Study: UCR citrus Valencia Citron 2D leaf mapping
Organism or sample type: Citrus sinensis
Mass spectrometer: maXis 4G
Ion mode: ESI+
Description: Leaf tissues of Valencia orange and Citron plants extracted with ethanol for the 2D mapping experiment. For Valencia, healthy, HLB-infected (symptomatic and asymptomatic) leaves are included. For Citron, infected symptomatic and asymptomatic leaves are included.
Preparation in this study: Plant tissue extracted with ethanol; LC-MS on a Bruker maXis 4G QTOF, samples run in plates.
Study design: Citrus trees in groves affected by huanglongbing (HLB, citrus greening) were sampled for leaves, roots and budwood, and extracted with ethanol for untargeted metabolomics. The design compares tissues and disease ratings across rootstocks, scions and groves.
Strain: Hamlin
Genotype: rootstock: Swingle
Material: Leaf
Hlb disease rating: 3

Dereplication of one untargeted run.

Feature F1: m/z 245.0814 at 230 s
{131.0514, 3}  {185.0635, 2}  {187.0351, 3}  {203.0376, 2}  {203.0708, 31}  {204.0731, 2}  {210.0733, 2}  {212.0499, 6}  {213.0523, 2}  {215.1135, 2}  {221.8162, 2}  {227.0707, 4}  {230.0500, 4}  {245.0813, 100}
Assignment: Composition C14H13O4+; not identified further. Estimated probability 0.98.
Peaks: 245.0813 C14H13O4+ precursor | 227.0707 C14H11O3+ (H2O lost) | 203.0708 C12H11O3+ (C2H2O lost)

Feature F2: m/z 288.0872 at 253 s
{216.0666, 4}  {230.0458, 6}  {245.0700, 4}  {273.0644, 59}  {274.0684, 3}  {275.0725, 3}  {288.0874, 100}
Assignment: Ion C15H14NO5+, likely [M+H]+ of C15H13NO5; structure open. Estimated probability 0.97.
Peaks: 288.0874 C15H14NO5+ precursor | 230.0458 C12H8NO4+ (C3H6O lost) | 216.0666 C12H10NO3+ (C3H4O2 lost)

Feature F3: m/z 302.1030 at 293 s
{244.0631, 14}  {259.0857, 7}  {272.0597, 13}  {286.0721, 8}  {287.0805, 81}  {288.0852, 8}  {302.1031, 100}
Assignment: Ion C16H16NO5+, likely [M+H]+ of C16H15NO5; structure open. Estimated probability 0.94.
Chance of each structure for C16H15NO5 [M+H]+: Citpressine I, COc1cc(O)c2c(=O)c3ccc(O)c(OC)c3n(C)c2c1 0.06 | 1,6-dihydroxy-2,3-dimethoxy-10-methylacridin-9-one, COc1cc2c(c(O)c1OC)c(=O)c1ccc(O)cc1n2C 0.05 | none of these 0.89
Peaks: 302.1031 C16H16NO5+ precursor | 286.0721 C15H12NO5+ (CH4 lost) | 244.0631 C13H10NO4+ (C3H6O lost)
